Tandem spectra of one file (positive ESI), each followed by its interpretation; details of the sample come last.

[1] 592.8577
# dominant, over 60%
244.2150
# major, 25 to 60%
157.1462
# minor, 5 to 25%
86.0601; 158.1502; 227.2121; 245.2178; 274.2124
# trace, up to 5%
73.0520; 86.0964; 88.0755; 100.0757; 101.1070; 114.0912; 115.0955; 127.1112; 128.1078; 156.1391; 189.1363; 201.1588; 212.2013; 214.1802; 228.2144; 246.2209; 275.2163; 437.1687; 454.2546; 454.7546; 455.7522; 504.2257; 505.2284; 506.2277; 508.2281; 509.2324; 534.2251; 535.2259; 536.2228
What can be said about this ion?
Unassigned. RT = 18.8 min

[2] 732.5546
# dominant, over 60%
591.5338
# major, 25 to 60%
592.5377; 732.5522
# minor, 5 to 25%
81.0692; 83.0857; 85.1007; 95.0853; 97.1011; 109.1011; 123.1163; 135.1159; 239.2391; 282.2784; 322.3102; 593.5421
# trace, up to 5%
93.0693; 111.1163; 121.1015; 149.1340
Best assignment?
[M+H]+ of PE 35:1, C40H78NO8P (rule-based lipid annotation). RT = 19.0 min

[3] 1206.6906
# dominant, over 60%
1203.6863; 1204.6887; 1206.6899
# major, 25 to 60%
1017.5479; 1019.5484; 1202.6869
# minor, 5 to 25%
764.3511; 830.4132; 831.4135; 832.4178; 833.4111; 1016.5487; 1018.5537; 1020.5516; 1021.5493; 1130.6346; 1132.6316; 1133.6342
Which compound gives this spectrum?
No annotation. RT = 18.8 min

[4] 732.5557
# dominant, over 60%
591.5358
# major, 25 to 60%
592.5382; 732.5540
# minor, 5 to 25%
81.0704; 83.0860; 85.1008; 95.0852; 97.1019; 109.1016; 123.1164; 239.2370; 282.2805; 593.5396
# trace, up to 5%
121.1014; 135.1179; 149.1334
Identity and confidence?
Fragments: 591.5358 C38H71O4+, 95.0852 C7H11+. [M+H]+ of PE 35:1, C40H78NO8P (rule-based lipid annotation). Sum composition; the individual chains are not resolved. RT = 18.8 min

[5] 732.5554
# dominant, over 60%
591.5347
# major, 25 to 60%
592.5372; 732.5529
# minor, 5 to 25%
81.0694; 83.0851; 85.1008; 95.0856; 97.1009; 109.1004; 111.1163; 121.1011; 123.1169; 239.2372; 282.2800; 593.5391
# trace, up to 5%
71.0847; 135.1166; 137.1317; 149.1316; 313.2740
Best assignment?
Level 3: PE 35:1 | C40H78NO8P | [M+H]+. RT = 18.7 min

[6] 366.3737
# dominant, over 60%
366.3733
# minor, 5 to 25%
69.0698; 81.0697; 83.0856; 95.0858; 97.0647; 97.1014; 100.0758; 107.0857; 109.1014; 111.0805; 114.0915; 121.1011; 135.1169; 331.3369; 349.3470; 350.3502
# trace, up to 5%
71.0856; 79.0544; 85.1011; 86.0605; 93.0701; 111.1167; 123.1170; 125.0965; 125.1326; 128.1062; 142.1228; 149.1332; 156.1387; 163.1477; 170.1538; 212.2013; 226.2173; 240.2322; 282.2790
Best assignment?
Ion formula C24H48NO+; adduct and structure open. Estimated probability 1.00. RT = 19.1 min

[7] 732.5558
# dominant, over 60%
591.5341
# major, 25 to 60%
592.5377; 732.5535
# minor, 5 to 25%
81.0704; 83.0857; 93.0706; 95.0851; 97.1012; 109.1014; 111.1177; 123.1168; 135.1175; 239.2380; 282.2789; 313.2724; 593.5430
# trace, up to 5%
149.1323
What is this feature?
Peaks explained: 591.5341 C38H71O4+, 109.1014 C8H13+, 95.0851 C7H11+, 81.0704 C6H9+. [M+H]+ of PE 35:1, C40H78NO8P (rule-based lipid annotation). RT = 19.2 min

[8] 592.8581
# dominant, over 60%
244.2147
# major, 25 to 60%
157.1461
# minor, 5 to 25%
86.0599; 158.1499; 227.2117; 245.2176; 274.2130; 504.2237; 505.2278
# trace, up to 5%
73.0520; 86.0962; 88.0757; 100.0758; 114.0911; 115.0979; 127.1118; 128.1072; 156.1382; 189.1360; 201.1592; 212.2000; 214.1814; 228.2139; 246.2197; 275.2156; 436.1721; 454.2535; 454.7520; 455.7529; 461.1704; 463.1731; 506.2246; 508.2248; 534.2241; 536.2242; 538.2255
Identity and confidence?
Not annotated. RT = 18.8 min

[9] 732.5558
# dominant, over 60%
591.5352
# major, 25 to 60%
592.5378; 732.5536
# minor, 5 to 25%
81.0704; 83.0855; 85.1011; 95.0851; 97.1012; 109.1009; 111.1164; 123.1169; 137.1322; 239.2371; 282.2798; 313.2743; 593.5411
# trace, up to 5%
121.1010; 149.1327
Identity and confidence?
Lipid: PE 35:1 (C40H78NO8P, [M+H]+). Only the total of carbons and double bonds is known. RT = 18.7 min

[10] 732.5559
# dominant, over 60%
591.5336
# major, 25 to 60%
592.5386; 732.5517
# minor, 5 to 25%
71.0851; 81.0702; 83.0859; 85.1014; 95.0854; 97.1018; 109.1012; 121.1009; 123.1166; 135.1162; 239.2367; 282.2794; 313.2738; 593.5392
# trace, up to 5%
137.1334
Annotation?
Assigned ions: 591.5336 C38H71O4+, 109.1012 C8H13+, 97.1018 C7H13+, 95.0854 C7H11+, 83.0859 C6H11+, 81.0702 C6H9+. Lipid: PE 35:1 (C40H78NO8P, [M+H]+). RT = 19.0 min

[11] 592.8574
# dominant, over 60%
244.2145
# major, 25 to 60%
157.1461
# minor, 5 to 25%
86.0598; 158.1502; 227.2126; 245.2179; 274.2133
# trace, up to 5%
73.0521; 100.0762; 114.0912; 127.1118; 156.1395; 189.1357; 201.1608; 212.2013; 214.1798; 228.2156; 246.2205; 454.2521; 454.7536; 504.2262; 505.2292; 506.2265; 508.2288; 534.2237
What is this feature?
Unknown. RT = 18.7 min

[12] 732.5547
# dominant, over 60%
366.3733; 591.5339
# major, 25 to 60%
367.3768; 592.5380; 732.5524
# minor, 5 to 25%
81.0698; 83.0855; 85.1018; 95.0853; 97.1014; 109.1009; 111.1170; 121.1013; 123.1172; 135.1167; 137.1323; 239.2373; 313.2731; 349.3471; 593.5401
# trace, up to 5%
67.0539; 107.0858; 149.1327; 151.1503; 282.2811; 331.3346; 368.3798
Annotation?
Main product ions: 591.5339 C38H71O4+, 366.3733 C24H48NO+, 97.1014 C7H13+, 95.0853 C7H11+. PE 35:1, C40H78NO8P, [M+H]+; phosphatidylethanolamine by its class-specific fragments. RT = 19.1 min

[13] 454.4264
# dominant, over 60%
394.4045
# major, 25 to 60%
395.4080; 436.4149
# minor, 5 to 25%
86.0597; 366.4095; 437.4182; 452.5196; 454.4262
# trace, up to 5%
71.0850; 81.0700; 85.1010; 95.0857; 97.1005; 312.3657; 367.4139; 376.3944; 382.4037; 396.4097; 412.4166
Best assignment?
Main product ions: 436.4149 C28H54NO2+, 394.4045 C26H52NO+, 366.4095 C25H52N+, 86.0597 C4H8NO+. Ion C28H56NO3+, likely [M+H]+ of C28H55NO3; structure open. Estimated probability 0.89. RT = 19.7 min.
Structure candidates for C28H55NO3 [M+H]+, most likely first: CCCCCCCCCCCCCCCCCCCCCCCC(=O)C(CO)NC(C)=O (in silico) 12%; none of these 88%

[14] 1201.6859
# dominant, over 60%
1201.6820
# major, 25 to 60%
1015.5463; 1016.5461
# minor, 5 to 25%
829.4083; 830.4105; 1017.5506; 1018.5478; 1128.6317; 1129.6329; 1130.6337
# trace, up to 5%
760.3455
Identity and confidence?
No annotation. RT = 18.7 min

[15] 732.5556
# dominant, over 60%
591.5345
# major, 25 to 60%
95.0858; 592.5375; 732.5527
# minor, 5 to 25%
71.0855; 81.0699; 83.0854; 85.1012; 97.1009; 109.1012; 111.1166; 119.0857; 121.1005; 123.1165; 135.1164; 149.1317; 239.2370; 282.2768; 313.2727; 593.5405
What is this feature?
Lipid: PE 35:1 (C40H78NO8P, [M+H]+). RT = 19.3 min

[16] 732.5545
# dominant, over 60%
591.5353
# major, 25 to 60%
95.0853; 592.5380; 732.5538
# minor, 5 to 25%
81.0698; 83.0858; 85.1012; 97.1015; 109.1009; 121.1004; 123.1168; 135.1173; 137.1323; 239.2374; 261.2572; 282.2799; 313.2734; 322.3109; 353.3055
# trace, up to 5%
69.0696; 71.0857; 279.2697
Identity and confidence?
Main product ions: 591.5353 C38H71O4+, 95.0853 C7H11+. Lipid: PE 35:1 (C40H78NO8P, [M+H]+). RT = 19.0 min

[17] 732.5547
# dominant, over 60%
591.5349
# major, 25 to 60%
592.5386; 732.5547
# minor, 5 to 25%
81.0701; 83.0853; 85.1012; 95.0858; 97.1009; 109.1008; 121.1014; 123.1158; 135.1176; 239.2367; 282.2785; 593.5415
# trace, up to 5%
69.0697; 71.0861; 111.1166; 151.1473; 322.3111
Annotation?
Fragment formulas: 591.5349 C38H71O4+, 109.1008 C8H13+, 97.1009 C7H13+, 95.0858 C7H11+. Lipid: PE 35:1 (C40H78NO8P, [M+H]+). RT = 19.2 min

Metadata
Sample origin: Burkholderia
Instrument: impact
Preparation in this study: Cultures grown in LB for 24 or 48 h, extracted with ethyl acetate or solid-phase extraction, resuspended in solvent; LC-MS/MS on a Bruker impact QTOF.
Extract: solid-phase extraction
Strain: Burkholderia cenocepacia K56-2
Medium: LB
Genotype: hmgA variant
Study: Burkholderia trimethoprim LB
Keywords: Burkholderia, Trimethoprim
Repository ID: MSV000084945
